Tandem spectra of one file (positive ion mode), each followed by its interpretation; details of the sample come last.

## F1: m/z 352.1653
s, above 50% of base peak	159.0918 [C10H11N2+ tryptophan immonium]
m, 10-50%	335.1387 [C20H19N2O3+ (loss of NH3)],170.0600 [C11H8NO+],146.0600 [C9H8NO+],144.0808 [C10H10N+],132.0808 [C9H10N+ from *Cc1c[nH]c2ccccc12],130.0651 [C9H8N+ indolylmethyl (quinolinium)],120.0808 [C8H10N+ phenylalanine immonium]
w, below 10%	336.1416,160.0955
[M+H]+ of Trp-Phe (C20H21N3O3); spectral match. NC(Cc1c[nH]c2ccccc12)C(=O)NC(Cc1ccccc1)C(=O)O. Elutes at 3.1 min.

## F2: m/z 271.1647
s, above 50% of base peak	130.0498 [C5H8NO3+]
m, 10-50%	147.0764 [C5H11N2O3+],142.1227 [C8H16NO+],129.0658 [C5H9N2O2+],125.0961 [C8H13O+],101.0709 [C4H9N2O+],97.1012 [C7H13+],84.0445 [C4H6NO+],83.0605 [C4H7N2+],55.0547 [C4H7+]
Ion C13H23N2O4+, likely [M+H]+ of C13H22N2O4; structure open. Estimated probability 0.93. Elutes at 3.1 min.

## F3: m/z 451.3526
s, above 50% of base peak	451.3523 [C26H47N2O4+ (precursor)],86.0965 [C5H12N+]
m, 10-50%	434.3271 [C26H44NO4+ (loss of NH3)],433.3418 [C26H45N2O3+ (loss of H2O)],98.0965 [C6H12N+],84.0809 [C5H10N+],72.0810 [C4H10N+],70.0654 [C4H8N+]
w, below 10%	271.2053,120.0807 [C8H10N+]
Best ion formula, uncertain: C26H47N2O4+. Estimated probability 0.89. Elutes at 3.2 min.

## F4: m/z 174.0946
s, above 50% of base peak	97.0648 [C6H9O+ (loss of C2H7NS)]
m, 10-50%	174.0946 [C8H16NOS+ (precursor)],55.0183 [C3H3O+]
w, below 10%	157.0683 [C8H13OS+ (loss of NH3)],150.0142,98.0681,69.0702 [C5H9+]
Composition C8H16NOS+; not identified further. Estimated probability 1.00. Elutes at 3.2 min.

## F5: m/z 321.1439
s, above 50% of base peak	285.1228 [C16H17N2O3+ (loss of 2 H2O)]
m, 10-50%	303.1333 [C16H19N2O4+ (loss of H2O)],258.1119 [C15H16NO3+ (loss of CH5NO2)],257.1282 [C15H17N2O2+ (loss of CH2O2 + H2O)],243.1127 [C14H15N2O2+ (loss of C2H6O3)],180.0478
w, below 10%	304.1140,286.1295,198.0584,124.0756 [C7H10NO+]
Ion C16H21N2O5+, likely [M+H]+ of C16H20N2O5; structure open. Estimated probability 0.89. Elutes at 3.2 min.

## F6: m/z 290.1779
s, above 50% of base peak	273.1514 [C14H25O3S+ (loss of NH3)],195.1379 [C12H19O2+ (loss of C2H9NOS)],177.1273 [C12H17O+],135.1168 [C10H15+]
m, 10-50%	290.1795 [C14H28NO3S+ (precursor)],159.1170 [C12H15+],149.1326 [C11H17+],95.0855 [C7H11+],93.0699 [C7H9+],81.0700 [C6H9+]
Level 4: C14H28NO3S+. Elutes at 3.2 min.

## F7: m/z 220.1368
s, above 50% of base peak	203.1100 [C10H19O2S+ (loss of NH3)],125.0961 [C8H13O+ (loss of C2H9NOS)],97.1012 [C7H13+]
m, 10-50%	143.1067 [C8H15O2+ (loss of C2H7NS)],83.0856 [C6H11+],61.0111 [C2H5S+],55.0547 [C4H7+]
w, below 10%	115.0576 [C6H11S+],107.0856 [C8H11+],90.9766
Composition C10H22NO2S+; not identified further. Estimated probability 0.96. Elutes at 3.2 min.

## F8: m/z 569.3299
s, above 50% of base peak	339.1666 [C15H23N4O5+],101.0709 [C4H9N2O+],86.0965 [C5H12N+]
m, 10-50%	215.1392 [C10H19N2O3+],211.1080 [C10H15N2O3+],183.1129 [C9H15N2O2+],129.1022 [C6H13N2O+],84.0445 [C4H6NO+],72.0810 [C4H10N+],70.0654 [C4H8N+]
Ion C26H45N6O8+, likely [M+H]+ of C26H44N6O8; structure open. Estimated probability 0.92. Elutes at 3.3 min.
Possible structures for C26H44N6O8 [M+H]+ (probability): CCC(C)C(NC(=O)C(CCC(N)=O)NC(=O)C(NC(=O)C1CCC(=O)N1)C(C)C)C(=O)NC(C(=O)O)C(C)C (in silico) (6%); CC(C)CC(NC(=O)C(CCC(N)=O)NC(=O)C(NC(=O)C1CCC(=O)N1)C(C)C)C(=O)NC(C(=O)O)C(C)C (in silico) (5%); other (89%)

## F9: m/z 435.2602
s, above 50% of base peak	86.0965 [C5H12N+]
m, 10-50%	279.1698 [C15H23N2O3+],157.0972 [C7H13N2O2+],129.1022 [C6H13N2O+],120.0808 [C8H10N+],72.0811 [C4H10N+]
w, below 10%	270.1809 [C13H24N3O3+],166.0863 [C9H12NO2+],143.1179 [C7H15N2O+],70.0654 [C4H8N+]
Ion C22H35N4O5+, likely [M+H]+ of C22H34N4O5; structure open. Estimated probability 0.99. Elutes at 3.3 min.
Possible structures for C22H34N4O5 [M+H]+ (probability): CC(C)CC(NC(=O)CNC(=O)C(N)C(C)C)C(=O)NC(Cc1ccccc1)C(=O)O (in silico) (14%); other (86%)

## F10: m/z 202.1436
s, above 50% of base peak	132.1020 [C6H14NO2+ (loss of C4H6O)],86.0965 [C5H12N+]
m, 10-50%	71.0494 [C4H7O+]
w, below 10%	156.1384 [C9H18NO+ (loss of CH2O2)]
Ion C10H20NO3+, likely [M+H]+ of C10H19NO3; structure open. Class: Carboxylic acids and derivatives. Estimated probability 1.00. Elutes at 3.3 min.

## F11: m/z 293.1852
s, above 50% of base peak	120.0808 [C8H10N+]
m, 10-50%	146.1176 [C7H16NO2+],86.0965 [C5H12N+]
w, below 10%	293.1855 [C16H25N2O3+ (precursor)],275.1230,233.1651,121.0842
Ion C16H25N2O3+, likely [M+H]+ of C16H24N2O3; structure open. Estimated probability 1.00. Elutes at 3.3 min.
Possible structures for C16H24N2O3 [M+H]+ (probability): COC(=O)C(CC(C)C)NC(=O)C(N)Cc1ccccc1 (46%); COC(=O)C(Cc1ccccc1)NC(=O)C(N)CC(C)C (7%); CCC(C)C(NC(=O)C(N)Cc1ccccc1)C(=O)OC (in silico) (3%); other (44%)

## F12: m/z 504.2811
s, above 50% of base peak	159.0918 [C10H11N2+]
m, 10-50%	318.1811 [C17H24N3O3+],301.1540 [C17H21N2O3+],159.1120 [C7H15N2O2+],144.0809 [C10H10N+],86.0965 [C5H12N+]
w, below 10%	132.0807 [C9H10N+],130.0651 [C9H8N+],72.0810 [C4H10N+],70.0654 [C4H8N+]
Ion C25H38N5O6+, likely [M+H]+ of C25H37N5O6; structure open. Estimated probability 0.96. Elutes at 3.3 min.
Possible structures for C25H37N5O6 [M+H]+ (probability): CCC(C)C(NC(=O)C(Cc1c[nH]c2ccccc12)NC(=O)C(NC(=O)C(N)CO)C(C)C)C(=O)O (in silico) (8%); CC(C)CC(NC(=O)C(Cc1c[nH]c2ccccc12)NC(=O)C(NC(=O)C(N)CO)C(C)C)C(=O)O (in silico) (4%); other (88%)

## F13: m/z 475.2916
s, above 50% of base peak	229.1547 [C11H21N2O3+],70.0654 [C4H8N+]
m, 10-50%	219.1493 [C13H19N2O+],120.0808 [C8H10N+],72.0810 [C4H10N+]
w, below 10%	263.1392 [C14H19N2O3+],247.1441,230.1579,183.1493,86.0965 [C5H12N+]
Ion C25H39N4O5+, likely [M+H]+ of C25H38N4O5; structure open. Estimated probability 0.97. Elutes at 3.4 min.
Possible structures for C25H38N4O5 [M+H]+ (probability): CCC(C)C(NC(=O)C1CCCN1C(=O)C(Cc1ccccc1)NC(=O)C(N)C(C)C)C(=O)O (in silico) (13%); CC(C)CC(NC(=O)C1CCCN1C(=O)C(Cc1ccccc1)NC(=O)C(N)C(C)C)C(=O)O (in silico) (5%); other (82%)

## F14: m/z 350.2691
s, above 50% of base peak	350.2696 [C21H36NO3+ (precursor)],86.0601 [C4H8NO+]
m, 10-50%	332.2578 [C21H34NO2+ (loss of H2O)],314.2470 [C21H32NO+ (loss of 2 H2O)],297.2199,279.2103 [C21H27+ (loss of H9NO3)],171.1171 [C13H15+],159.1168 [C12H15+],86.0965 [C5H12N+],60.0448 [C2H6NO+]
Ion C21H36NO3+, likely [M+H]+ of C21H35NO3; structure open. Estimated probability 0.77. Elutes at 3.4 min.

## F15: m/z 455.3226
s, above 50% of base peak	86.0965 [C5H12N+]
m, 10-50%	303.1695,229.1545 [C11H21N2O3+],227.1755 [C12H23N2O2+],199.1804 [C11H23N2O+],180.1018 [C10H14NO2+],129.1021 [C6H13N2O+],116.0706 [C5H10NO2+],72.0810 [C4H10N+],70.0654 [C4H8N+]
Ion C23H43N4O5+, likely [M+H]+ of C23H42N4O5; structure open. Estimated probability 0.94. Elutes at 3.4 min.

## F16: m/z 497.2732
s, above 50% of base peak	497.2737 [C25H38N4NaO5+ (precursor)],86.0965 [C5H12N+],70.0654 [C4H8N+]
m, 10-50%	384.1885 [C19H27N3NaO4+],287.1363 [C14H20N2NaO3+],129.1023 [C6H13N2O+],120.0805 [C8H10N+],110.0713 [C5H8N3+],84.0808 [C5H10N+],72.0810 [C4H10N+]
Ion C25H38N4NaO5+, likely [M+Na]+ of C25H38N4O5; structure open. Class: Polypeptides. Another ion of the same compound would help confirm this. Estimated probability 0.92. Elutes at 3.4 min.

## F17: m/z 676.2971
s, above 50% of base peak	120.0808 [C8H10N+]
m, 10-50%	267.1490 [C17H19N2O+],166.0862 [C9H12NO2+],136.0757 [C8H10NO+],130.0651 [C9H8N+],86.0965 [C5H12N+],84.0444 [C4H6NO+],70.0654 [C4H8N+]
w, below 10%	295.1428,159.0919 [C10H11N2+]
Composition C35H42N5O9+; not identified further. Estimated probability 1.00. Elutes at 3.4 min.

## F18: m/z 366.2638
s, above 50% of base peak	366.2643 [C21H36NO4+ (precursor)],271.2054 [C19H27O+ (loss of C2H9NO3)]
m, 10-50%	301.2156 [C20H29O2+ (loss of CH7NO2)],289.2158 [C19H29O2+ (loss of C2H7NO2)],283.2050 [C20H27O+ (loss of CH9NO3)],255.2108 [C19H27+],253.1951 [C19H25+],123.0804 [C8H11O+],84.0809 [C5H10N+],60.0448 [C2H6NO+]
Composition C21H36NO4+; not identified further. Estimated probability 0.98. Elutes at 3.5 min.

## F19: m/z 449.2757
s, above 50% of base peak	86.0965 [C5H12N+]
m, 10-50%	279.1698 [C15H23N2O3+],171.1128 [C8H15N2O2+],143.1179 [C7H15N2O+],120.0807 [C8H10N+]
w, below 10%	284.1962 [C14H26N3O3+],239.1751,166.0863 [C9H12NO2+],87.0997,75.0554
Ion C23H37N4O5+, likely [M+H]+ of C23H36N4O5; structure open. Estimated probability 1.00. Elutes at 3.5 min.

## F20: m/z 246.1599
s, above 50% of base peak	246.1599 [C14H20N3O+ (precursor)],123.0916 [C7H11N2+]
m, 10-50%	229.1330 [C14H17N2O+ (loss of NH3)],124.0757 [C7H10NO+],122.0838 [C7H10N2+•]
w, below 10%	228.1493 [C14H18N3+ (loss of H2O)],218.1655,96.0806,86.0965 [C5H12N+]
Ion C14H20N3O+, likely [M+H]+ of C14H19N3O; structure open. Estimated probability 0.88. Elutes at 3.5 min.

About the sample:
Organism: Homo sapiens
Acquired on: Q Exactive
Preparation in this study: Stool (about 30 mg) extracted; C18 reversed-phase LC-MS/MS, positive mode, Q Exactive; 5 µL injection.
Material: feces
Method: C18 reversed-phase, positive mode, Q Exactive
Clinical group: inflammatory bowel disease
Title: SEED - Hyperbaric
